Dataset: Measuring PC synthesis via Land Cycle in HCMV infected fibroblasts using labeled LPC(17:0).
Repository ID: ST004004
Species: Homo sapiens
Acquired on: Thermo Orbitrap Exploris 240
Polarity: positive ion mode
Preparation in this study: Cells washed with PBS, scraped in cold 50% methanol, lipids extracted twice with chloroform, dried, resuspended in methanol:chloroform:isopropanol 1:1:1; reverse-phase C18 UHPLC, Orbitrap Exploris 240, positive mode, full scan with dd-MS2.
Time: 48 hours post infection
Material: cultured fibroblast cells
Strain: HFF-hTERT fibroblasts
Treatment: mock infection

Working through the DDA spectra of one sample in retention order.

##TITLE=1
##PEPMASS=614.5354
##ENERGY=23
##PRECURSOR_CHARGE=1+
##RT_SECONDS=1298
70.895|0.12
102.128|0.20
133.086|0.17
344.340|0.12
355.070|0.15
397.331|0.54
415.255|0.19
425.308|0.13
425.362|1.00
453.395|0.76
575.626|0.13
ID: Ion formula C36H72NO6+; adduct and structure open. Likely class: Glycerolipids.
Annotated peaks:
453.395 = C28H53O4+
425.362 = C26H49O4+
397.331 = C24H45O4+

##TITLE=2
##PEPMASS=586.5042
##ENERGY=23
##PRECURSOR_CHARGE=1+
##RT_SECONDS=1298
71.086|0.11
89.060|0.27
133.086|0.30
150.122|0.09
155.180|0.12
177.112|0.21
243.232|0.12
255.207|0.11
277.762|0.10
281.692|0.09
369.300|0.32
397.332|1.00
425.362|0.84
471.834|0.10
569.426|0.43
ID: Best ion formula, uncertain: C34H68NO6+.
Annotated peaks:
425.362 = C26H49O4+
397.332 = C24H45O4+
369.300 = C22H41O4+
243.232 = C15H31O2+
155.180 = C11H23+
71.086 = C5H11+

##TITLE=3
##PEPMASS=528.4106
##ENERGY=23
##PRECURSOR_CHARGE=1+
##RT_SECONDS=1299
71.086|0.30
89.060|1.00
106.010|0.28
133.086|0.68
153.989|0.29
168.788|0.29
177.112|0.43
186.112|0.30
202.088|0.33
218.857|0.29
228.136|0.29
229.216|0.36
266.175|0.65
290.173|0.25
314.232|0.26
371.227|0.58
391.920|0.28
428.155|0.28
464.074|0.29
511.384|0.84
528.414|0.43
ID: Ion formula C26H58NO9+; adduct and structure open. Likely class: Organooxygen compounds.
Annotated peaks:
528.414 = precursor
511.384 = C26H55O9+ (loss of NH3)
371.227 = C16H35O9+
266.175 = C15H24NO3+
229.216 = C14H29O2+
186.112 = C9H16NO3+
177.112 = C8H17O4+
133.086 = C6H13O3+
89.060 = C4H9O2+
71.086 = C5H11+

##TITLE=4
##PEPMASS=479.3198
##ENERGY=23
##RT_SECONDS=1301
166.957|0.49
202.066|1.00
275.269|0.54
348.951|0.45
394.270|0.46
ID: Unknown.

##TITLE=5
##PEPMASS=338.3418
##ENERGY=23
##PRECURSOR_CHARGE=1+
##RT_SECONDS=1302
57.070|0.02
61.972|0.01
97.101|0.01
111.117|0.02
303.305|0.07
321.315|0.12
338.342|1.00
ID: Ion formula C22H44NO+; adduct and structure open.
Annotated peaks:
338.342 = precursor
321.315 = C22H41O+ (loss of NH3)
303.305 = C22H39+ (loss of H2O + NH3)
111.117 = C8H15+
97.101 = C7H13+
57.070 = C4H9+

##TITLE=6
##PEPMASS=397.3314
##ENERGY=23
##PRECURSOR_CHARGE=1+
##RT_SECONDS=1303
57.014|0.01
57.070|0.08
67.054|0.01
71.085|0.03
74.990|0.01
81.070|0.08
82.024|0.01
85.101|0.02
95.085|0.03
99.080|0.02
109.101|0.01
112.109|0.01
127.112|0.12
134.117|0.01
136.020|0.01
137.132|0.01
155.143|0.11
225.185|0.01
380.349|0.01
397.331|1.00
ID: Ion formula C24H45O4+; adduct and structure open. May be an in-source fragment.
Annotated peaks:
397.331 = precursor
225.185 = C14H25O2+
155.143 = C10H19O+
137.132 = C10H17+
127.112 = C8H15O+
109.101 = C8H13+
99.080 = C6H11O+
95.085 = C7H11+
85.101 = C6H13+
81.070 = C6H9+
71.085 = C5H11+
67.054 = C5H7+
57.070 = C4H9+

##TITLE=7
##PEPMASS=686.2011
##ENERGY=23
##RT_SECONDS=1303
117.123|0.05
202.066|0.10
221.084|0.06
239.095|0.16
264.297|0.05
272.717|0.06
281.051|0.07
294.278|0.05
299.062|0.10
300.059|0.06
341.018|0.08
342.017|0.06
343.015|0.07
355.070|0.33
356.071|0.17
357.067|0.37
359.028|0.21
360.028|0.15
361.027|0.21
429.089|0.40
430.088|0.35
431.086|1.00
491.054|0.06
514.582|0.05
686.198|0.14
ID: No annotation.

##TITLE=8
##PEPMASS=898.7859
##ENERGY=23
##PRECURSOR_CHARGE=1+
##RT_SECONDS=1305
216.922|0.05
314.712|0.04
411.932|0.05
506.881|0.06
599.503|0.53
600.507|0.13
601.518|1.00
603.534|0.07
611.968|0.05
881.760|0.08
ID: Lipid: TG 54:5 (C57H100O6, [M+NH4]+). Only the total of carbons and double bonds is known.
Annotated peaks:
881.760 = C57H101O6+ (loss of NH3)
603.534 = C39H71O4+
601.518 = C39H69O4+
599.503 = C39H67O4+

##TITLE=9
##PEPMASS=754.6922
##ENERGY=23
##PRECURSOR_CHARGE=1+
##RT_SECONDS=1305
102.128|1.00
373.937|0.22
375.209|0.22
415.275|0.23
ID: Ion formula C46H92NO6+; adduct and structure open.

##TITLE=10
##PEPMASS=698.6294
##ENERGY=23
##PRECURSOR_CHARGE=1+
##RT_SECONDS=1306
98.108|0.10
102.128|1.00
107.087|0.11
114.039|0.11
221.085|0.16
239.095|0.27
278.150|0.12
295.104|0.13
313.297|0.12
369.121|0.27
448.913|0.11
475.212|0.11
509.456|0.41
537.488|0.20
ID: Ion formula C42H84NO6+; adduct and structure open.
Annotated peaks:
537.488 = C34H65O4+
509.456 = C32H61O4+

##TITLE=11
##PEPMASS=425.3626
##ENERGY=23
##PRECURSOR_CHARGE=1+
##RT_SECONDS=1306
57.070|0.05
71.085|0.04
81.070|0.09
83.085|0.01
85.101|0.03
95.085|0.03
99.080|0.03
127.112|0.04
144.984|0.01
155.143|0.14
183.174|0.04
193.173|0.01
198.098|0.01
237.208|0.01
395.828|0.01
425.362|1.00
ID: Ion formula C26H49O4+; adduct and structure open. May be an in-source fragment.
Annotated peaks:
425.362 = precursor
183.174 = C12H23O+
155.143 = C10H19O+
127.112 = C8H15O+
99.080 = C6H11O+
95.085 = C7H11+
85.101 = C6H13+
83.085 = C6H11+
81.070 = C6H9+
71.085 = C5H11+
57.070 = C4H9+

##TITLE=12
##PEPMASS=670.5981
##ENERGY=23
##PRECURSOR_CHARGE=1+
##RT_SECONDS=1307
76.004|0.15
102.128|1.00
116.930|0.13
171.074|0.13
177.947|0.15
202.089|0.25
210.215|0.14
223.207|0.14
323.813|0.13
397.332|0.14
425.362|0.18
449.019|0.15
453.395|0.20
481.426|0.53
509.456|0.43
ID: Ion formula C40H80NO6+; adduct and structure open.
Annotated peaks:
509.456 = C32H61O4+
481.426 = C30H57O4+
453.395 = C28H53O4+
425.362 = C26H49O4+
397.332 = C24H45O4+

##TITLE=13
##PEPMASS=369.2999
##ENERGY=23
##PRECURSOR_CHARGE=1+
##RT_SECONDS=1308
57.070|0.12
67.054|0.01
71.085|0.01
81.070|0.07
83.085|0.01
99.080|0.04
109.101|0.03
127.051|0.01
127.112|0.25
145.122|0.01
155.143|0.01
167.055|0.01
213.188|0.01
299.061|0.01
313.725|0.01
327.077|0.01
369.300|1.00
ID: Ion formula C22H41O4+; adduct and structure open. May be an in-source fragment.
Annotated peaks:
369.300 = precursor
155.143 = C10H19O+
145.122 = C8H17O2+
127.112 = C8H15O+
109.101 = C8H13+
99.080 = C6H11O+
81.070 = C6H9+
71.085 = C5H11+
57.070 = C4H9+

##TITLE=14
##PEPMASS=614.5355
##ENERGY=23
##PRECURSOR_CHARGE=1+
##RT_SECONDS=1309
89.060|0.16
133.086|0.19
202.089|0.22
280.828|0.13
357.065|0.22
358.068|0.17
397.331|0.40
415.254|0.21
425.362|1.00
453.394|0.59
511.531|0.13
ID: Ion C36H72NO6+, likely [M+NH4]+ of C36H68O6; structure open. Likely class: Glycerolipids.
Annotated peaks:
453.394 = C28H53O4+
425.362 = C26H49O4+
397.331 = C24H45O4+

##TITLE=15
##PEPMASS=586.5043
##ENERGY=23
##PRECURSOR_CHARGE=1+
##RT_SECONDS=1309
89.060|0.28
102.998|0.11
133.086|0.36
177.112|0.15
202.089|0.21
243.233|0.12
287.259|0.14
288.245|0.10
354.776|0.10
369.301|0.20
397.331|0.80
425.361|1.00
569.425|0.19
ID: Best ion formula, uncertain: C34H68NO6+.
Annotated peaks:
425.361 = C26H49O4+
397.331 = C24H45O4+
287.259 = C17H35O3+
243.233 = C15H31O2+

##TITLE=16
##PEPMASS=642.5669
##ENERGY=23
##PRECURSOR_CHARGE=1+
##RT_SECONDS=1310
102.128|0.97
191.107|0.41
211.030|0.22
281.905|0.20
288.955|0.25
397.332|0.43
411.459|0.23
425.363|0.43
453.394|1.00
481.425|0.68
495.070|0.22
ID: Ion formula C38H76NO6+; adduct and structure open. Likely class: Glycerolipids.
Annotated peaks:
481.425 = C30H57O4+
453.394 = C28H53O4+
425.363 = C26H49O4+
397.332 = C24H45O4+
191.107 = C12H15O2+

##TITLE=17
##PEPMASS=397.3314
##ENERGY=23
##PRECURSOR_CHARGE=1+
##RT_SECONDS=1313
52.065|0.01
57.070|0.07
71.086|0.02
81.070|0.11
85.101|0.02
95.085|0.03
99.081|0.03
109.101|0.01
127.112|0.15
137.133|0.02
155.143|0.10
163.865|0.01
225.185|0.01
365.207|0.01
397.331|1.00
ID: Ion formula C24H45O4+; adduct and structure open. Likely class: Fatty Acyls.
Annotated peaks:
397.331 = precursor
225.185 = C14H25O2+
155.143 = C10H19O+
137.133 = C10H17+
127.112 = C8H15O+
109.101 = C8H13+
99.081 = C6H11O+
95.085 = C7H11+
85.101 = C6H13+
81.070 = C6H9+
71.086 = C5H11+
57.070 = C4H9+

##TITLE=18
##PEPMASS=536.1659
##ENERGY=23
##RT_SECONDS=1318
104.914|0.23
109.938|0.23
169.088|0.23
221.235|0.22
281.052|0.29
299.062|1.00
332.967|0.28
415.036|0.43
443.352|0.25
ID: Not annotated.

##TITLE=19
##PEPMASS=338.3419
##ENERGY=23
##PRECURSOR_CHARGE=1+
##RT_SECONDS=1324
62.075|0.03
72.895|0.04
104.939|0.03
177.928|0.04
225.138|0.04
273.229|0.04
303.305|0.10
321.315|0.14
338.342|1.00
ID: Ion formula C22H44NO+; adduct and structure open.
Annotated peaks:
338.342 = precursor
321.315 = C22H41O+ (loss of NH3)
303.305 = C22H39+ (loss of H2O + NH3)

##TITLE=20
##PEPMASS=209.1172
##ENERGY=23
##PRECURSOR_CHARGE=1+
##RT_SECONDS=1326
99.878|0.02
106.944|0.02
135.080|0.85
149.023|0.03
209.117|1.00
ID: Ion formula C12H17O3+; adduct and structure open.
Annotated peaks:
209.117 = precursor
135.080 = C9H11O+ (loss of C3H6O2)

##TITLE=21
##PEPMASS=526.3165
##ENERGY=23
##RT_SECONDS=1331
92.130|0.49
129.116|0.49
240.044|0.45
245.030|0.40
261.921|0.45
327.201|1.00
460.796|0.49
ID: Unassigned.

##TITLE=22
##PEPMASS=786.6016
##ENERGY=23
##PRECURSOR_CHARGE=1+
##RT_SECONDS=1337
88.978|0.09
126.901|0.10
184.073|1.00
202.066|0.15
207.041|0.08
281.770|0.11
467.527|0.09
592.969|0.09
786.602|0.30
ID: Fragments are those of a phosphatidylcholine. Mass fits PC 36:2, C44H84NO8P, as [M+H]+.
Annotated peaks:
786.602 = precursor
207.041 = C7H12O5P+
202.066 = C15H8N+
184.073 = C5H15NO4P+
